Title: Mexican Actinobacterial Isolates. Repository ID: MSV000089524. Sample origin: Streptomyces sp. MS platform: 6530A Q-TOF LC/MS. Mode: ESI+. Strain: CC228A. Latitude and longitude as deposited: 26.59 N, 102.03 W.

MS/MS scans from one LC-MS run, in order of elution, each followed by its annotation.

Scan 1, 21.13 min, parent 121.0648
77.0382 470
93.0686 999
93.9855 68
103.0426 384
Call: Composition C8H9O+; not identified further. Confidence 0.98.
Fragment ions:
- 77.0382 = C6H5+ (C2H4O lost)
- 93.0686 = C7H9+ (CO lost)

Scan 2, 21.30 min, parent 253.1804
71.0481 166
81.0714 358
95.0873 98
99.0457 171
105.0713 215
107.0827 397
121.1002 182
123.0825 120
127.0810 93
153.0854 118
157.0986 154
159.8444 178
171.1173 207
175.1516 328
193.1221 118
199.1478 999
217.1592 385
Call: Ion C15H25O3+, likely [M+H]+ of C15H24O3; structure open. Confidence 0.99.
Fragment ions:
- 71.0481 = C4H7O+
- 81.0714 = C6H9+
- 95.0873 = C7H11+
- 99.0457 = C5H7O2+
- 105.0713 = C8H9+
- 121.1002 = C9H13+
- 123.0825 = C8H11O+
- 171.1173 = C13H15+ (C2H10O3 lost)
- 193.1221 = C12H17O2+ (C3H8O lost)
- 199.1478 = C15H19+ (3 H2O lost)
- 217.1592 = C15H21O+ (2 H2O lost)
Structure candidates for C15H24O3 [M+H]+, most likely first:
- 7-methylidene-10-oxo-4-propan-2-ylundec-5-enoic acid, C=C(C=CC(CCC(=O)O)C(C)C)CCC(C)=O, p=0.38
- other, p=0.62

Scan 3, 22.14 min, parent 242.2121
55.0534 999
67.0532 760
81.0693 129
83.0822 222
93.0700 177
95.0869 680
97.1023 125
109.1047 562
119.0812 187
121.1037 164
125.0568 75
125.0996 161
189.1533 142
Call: Composition C14H28NO2+; not identified further. Confidence 1.00.
Fragment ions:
- 55.0534 = C4H7+
- 67.0532 = C5H7+
- 81.0693 = C6H9+
- 93.0700 = C7H9+
- 95.0869 = C7H11+
- 97.1023 = C7H13+

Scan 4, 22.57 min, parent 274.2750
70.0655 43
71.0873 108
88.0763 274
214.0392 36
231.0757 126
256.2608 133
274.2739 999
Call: Composition C16H36NO2+; not identified further. Confidence 1.00.
Fragment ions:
- 70.0655 = C4H8N+
- 71.0873 = C5H11+
- 88.0763 = C4H10NO+
- 256.2608 = C16H34NO+ (H2O lost)
- 274.2739 = C16H36NO2+ precursor
Structure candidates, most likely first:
- Palmitic acid, CCCCCCCCCCCCCCCC(=O)O as [M+NH4]+, p=0.30
- Lauryldiethanolamine, CCCCCCCCCCCCN(CCO)CCO as [M+H]+, p=0.11
- other, p=0.59

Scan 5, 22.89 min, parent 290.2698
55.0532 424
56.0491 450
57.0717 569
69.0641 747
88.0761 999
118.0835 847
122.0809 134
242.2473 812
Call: Composition C16H36NO3+; not identified further. Class: Organonitrogen compounds. Confidence 0.99.
Fragment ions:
- 55.0532 = C4H7+
- 56.0491 = C3H6N+
- 57.0717 = C4H9+
- 88.0761 = C4H10NO+
- 122.0809 = C4H12NO3+
- 242.2473 = C15H32NO+ (CH4O2 lost)
Structure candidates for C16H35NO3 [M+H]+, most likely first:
- N,N-bis(2-hydroxyethyl)dodecan-1-amine oxide, CCCCCCCCCCCC[N+]([O-])(CCO)CCO, p=0.52
- other, p=0.48

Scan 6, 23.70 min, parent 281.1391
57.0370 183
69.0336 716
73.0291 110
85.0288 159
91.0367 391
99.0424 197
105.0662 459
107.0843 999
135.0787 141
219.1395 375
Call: Composition C15H21O5+; not identified further. Confidence 0.99.
Fragment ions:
- 69.0336 = C4H5O+
- 73.0291 = C3H5O2+
- 85.0288 = C4H5O2+
- 99.0424 = C5H7O2+
- 107.0843 = C8H11+
- 135.0787 = C9H11O+
- 219.1395 = C14H19O2+ (CH2O3 lost)

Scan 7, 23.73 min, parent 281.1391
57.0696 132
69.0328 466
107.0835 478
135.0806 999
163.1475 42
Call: Composition C15H21O5+; not identified further. Confidence 1.00.
Fragment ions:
- 57.0696 = C4H9+
- 69.0328 = C4H5O+
- 135.0806 = C9H11O+
- 163.1475 = C12H19+
Structure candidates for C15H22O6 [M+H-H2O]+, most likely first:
- Cc1ccc(C2OC(CO)C(O)C(C(O)CO)O2)cc1C, p=0.27
- Cc1ccc(C2OCC(O)C(C(O)C(O)CO)O2)cc1C, p=0.09
- Cc1ccc(C2OCC(O)C(C(O)C(O)CO)O2)c(C)c1, p=0.07
- other, p=0.57

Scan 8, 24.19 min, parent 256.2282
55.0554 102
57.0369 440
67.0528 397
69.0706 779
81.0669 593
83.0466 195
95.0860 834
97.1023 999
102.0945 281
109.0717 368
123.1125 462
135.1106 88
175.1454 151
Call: Composition C15H30NO2+; not identified further. Confidence 0.93.
Fragment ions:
- 55.0554 = C4H7+
- 67.0528 = C5H7+
- 69.0706 = C5H9+
- 95.0860 = C7H11+
- 97.1023 = C7H13+

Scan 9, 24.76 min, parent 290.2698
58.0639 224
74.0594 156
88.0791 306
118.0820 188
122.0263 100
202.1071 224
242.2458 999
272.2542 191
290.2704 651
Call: Composition C16H36NO3+; not identified further. Another ion of the same compound would help confirm this. Confidence 0.92.
Fragment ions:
- 58.0639 = C3H8N+
- 74.0594 = C3H8NO+
- 242.2458 = C15H32NO+ (CH4O2 lost)
- 290.2704 = C16H36NO3+ precursor

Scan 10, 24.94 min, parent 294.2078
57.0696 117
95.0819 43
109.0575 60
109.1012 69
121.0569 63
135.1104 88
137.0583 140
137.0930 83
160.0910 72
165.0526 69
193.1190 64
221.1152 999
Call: Composition C17H28NO3+; not identified further. Confidence 1.00.
Fragment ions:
- 57.0696 = C4H9+
- 109.1012 = C8H13+
- 137.0583 = C8H9O2+
- 221.1152 = C13H17O3+ (C4H11N lost)

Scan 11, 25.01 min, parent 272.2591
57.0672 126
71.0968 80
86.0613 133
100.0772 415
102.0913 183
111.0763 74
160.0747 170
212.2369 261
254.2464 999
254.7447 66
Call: Composition C16H34NO2+; not identified further. Confidence 1.00.
Fragment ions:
- 86.0613 = C4H8NO+
- 100.0772 = C5H10NO+
- 102.0913 = C5H12NO+
- 212.2369 = C14H30N+ (C2H4O2 lost)
- 254.2464 = C16H32NO+ (H2O lost)

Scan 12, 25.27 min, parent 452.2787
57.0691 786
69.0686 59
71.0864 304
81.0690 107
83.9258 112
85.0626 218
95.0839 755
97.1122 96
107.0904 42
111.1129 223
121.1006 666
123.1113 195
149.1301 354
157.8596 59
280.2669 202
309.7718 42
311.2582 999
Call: Fragments are those of a lysophosphatidylethanolamine. Mass fits LPE 16:1, C21H42NO7P, as [M+H]+.
Fragment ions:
- 57.0691 = C4H9+
- 69.0686 = C5H9+
- 71.0864 = C5H11+
- 81.0690 = C6H9+
- 95.0839 = C7H11+
- 121.1006 = C9H13+
- 280.2669 = C18H34NO+
- 311.2582 = C19H35O3+

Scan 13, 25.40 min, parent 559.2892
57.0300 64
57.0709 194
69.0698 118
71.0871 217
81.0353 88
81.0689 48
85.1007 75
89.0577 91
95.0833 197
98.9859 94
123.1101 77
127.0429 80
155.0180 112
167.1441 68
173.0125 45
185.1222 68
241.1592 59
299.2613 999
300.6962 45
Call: Composition C24H48O12P+; not identified further. Class: Glycerophospholipids. Confidence 0.98.
Fragment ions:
- 57.0709 = C4H9+
- 69.0698 = C5H9+
- 71.0871 = C5H11+
- 81.0353 = C5H5O+
- 81.0689 = C6H9+
- 85.1007 = C6H13+
- 98.9859 = H4O4P+
- 155.0180 = C3H7O7+
- 167.1441 = C11H19O+
- 299.2613 = C18H35O3+

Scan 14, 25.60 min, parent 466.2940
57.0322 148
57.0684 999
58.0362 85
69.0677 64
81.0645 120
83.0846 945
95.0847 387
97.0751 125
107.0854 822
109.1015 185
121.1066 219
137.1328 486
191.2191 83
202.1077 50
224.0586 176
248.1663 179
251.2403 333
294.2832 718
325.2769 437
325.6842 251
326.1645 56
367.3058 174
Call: [M+H]+ of LPE 17:1, C22H44NO7P (rule-based lipid annotation). Double-bond position and branching are not determined.
Fragment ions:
- 57.0322 = C3H5O+
- 57.0684 = C4H9+
- 83.0846 = C6H11+
- 95.0847 = C7H11+
- 107.0854 = C8H11+
- 109.1015 = C8H13+
- 137.1328 = C10H17+
- 202.1077 = C9H16NO4+
- 248.1663 = C15H22NO2+
- 325.2769 = C20H37O3+

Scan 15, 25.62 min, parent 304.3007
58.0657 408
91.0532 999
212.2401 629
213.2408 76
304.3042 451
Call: Benzododecinium, CCCCCCCCCCCC[N+](C)(C)Cc1ccccc1 or a close isomer (C21H38N, [M]+). Class: Benzene and substituted derivatives. Confidence 0.97.
Fragment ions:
- 58.0657 = C3H8N+
- 91.0532 = C7H7+
Structure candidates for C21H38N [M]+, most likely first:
- Benzododecinium, CCCCCCCCCCCC[N+](C)(C)Cc1ccccc1, p=0.97
- other, p=0.03

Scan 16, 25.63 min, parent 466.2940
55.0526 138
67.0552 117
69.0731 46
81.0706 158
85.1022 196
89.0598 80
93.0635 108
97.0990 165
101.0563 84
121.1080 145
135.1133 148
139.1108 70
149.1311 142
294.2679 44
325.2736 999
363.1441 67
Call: Lipid: LPE 17:1 (C22H44NO7P, [M+H]+).
Fragment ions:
- 55.0526 = C4H7+
- 67.0552 = C5H7+
- 81.0706 = C6H9+
- 85.1022 = C6H13+
- 89.0598 = C4H9O2+
- 139.1108 = C9H15O+
- 149.1311 = C11H17+
- 325.2736 = C20H37O3+

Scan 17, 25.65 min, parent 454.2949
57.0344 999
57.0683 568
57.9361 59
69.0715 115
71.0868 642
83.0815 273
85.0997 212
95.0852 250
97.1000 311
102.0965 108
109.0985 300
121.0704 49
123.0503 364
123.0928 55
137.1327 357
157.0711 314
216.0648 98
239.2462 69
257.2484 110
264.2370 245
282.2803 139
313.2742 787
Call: Level 3: LPE 16:0 | C21H44NO7P | [M+H]+. The spectrum gives chain length, not branching or attachment site.
Fragment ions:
- 57.0344 = C3H5O+
- 57.0683 = C4H9+
- 69.0715 = C5H9+
- 71.0868 = C5H11+
- 85.0997 = C6H13+
- 95.0852 = C7H11+
- 97.1000 = C7H13+
- 137.1327 = C10H17+
- 257.2484 = C16H33O2+
- 282.2803 = C18H36NO+
- 313.2742 = C19H37O3+

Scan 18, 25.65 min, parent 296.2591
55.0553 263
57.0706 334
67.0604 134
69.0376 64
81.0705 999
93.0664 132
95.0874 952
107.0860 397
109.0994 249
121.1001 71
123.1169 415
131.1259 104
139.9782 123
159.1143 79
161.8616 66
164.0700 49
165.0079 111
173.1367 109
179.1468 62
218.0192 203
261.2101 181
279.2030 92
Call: Composition C18H34NO2+; not identified further. Confidence 0.95.
Fragment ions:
- 55.0553 = C4H7+
- 57.0706 = C4H9+
- 81.0705 = C6H9+
- 95.0874 = C7H11+
- 107.0860 = C8H11+
- 109.0994 = C8H13+
- 121.1001 = C9H13+
- 123.1169 = C9H15+

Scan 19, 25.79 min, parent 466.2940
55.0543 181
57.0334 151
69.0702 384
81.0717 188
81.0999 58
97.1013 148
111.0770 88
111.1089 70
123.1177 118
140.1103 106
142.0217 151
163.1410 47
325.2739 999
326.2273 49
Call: Level 3: LPE 17:1 | C22H44NO7P | [M+H]+. Double-bond position and branching are not determined.
Fragment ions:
- 55.0543 = C4H7+
- 57.0334 = C3H5O+
- 69.0702 = C5H9+
- 81.0717 = C6H9+
- 97.1013 = C7H13+
- 123.1177 = C9H15+
- 325.2739 = C20H37O3+

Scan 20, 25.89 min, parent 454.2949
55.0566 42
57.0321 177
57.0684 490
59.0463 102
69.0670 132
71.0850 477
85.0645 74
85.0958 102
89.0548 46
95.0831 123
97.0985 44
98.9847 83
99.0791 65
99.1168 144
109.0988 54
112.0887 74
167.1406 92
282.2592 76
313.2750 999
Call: [M+H]+ of LPE 16:0, C21H44NO7P (rule-based lipid annotation). Branching and the place of the chain on the backbone are not determined.
Fragment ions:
- 57.0321 = C3H5O+
- 57.0684 = C4H9+
- 71.0850 = C5H11+
- 85.0645 = C5H9O+
- 98.9847 = H4O4P+
- 99.0791 = C6H11O+
- 99.1168 = C7H15+
- 313.2750 = C19H37O3+

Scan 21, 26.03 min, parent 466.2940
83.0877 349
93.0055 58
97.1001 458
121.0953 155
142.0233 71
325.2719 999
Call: LPE 17:1, C22H44NO7P, [M+H]+; lysophosphatidylethanolamine by its class-specific fragments. Double-bond position and branching are not determined.
Fragment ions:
- 97.1001 = C7H13+
- 325.2719 = C20H37O3+

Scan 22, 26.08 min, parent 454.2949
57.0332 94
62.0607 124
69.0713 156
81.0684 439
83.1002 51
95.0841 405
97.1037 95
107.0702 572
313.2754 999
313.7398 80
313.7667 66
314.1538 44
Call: Level 3: LPE 16:0 | C21H44NO7P | [M+H]+. The spectrum gives chain length, not branching or attachment site.
Fragment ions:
- 57.0332 = C3H5O+
- 62.0607 = C2H8NO+
- 69.0713 = C5H9+
- 81.0684 = C6H9+
- 95.0841 = C7H11+
- 107.0702 = C4H11O3+
- 313.2754 = C19H37O3+

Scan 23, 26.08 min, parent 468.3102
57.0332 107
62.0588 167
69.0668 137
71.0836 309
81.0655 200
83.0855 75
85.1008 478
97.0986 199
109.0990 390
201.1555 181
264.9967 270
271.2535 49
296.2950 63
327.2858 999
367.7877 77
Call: Lipid: LPE 17:0 (C22H46NO7P, [M+H]+). The spectrum gives chain length, not branching or attachment site.
Fragment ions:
- 57.0332 = C3H5O+
- 62.0588 = C2H8NO+
- 83.0855 = C6H11+
- 85.1008 = C6H13+
- 296.2950 = C19H38NO+
- 327.2858 = C20H39O3+

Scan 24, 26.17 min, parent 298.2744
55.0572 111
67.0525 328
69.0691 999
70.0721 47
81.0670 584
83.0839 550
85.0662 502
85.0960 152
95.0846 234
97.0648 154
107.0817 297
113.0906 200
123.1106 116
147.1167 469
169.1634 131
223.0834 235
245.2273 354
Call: Composition C18H36NO2+; not identified further. Confidence 0.96.
Fragment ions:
- 67.0525 = C5H7+
- 69.0691 = C5H9+
- 83.0839 = C6H11+
- 85.0662 = C5H9O+
- 95.0846 = C7H11+
- 97.0648 = C6H9O+
- 147.1167 = C11H15+
- 245.2273 = C18H29+ (2 H2O + NH3 lost)

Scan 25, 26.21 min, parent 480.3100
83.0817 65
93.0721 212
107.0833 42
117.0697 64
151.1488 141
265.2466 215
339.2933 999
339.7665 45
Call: lysophosphatidylethanolamine; LPE 18:1; C23H46NO7P; [M+H]+. The chain is known only by its carbons and double bonds.
Fragment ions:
- 117.0697 = C9H9+
- 151.1488 = C11H19+
- 339.2933 = C21H39O3+
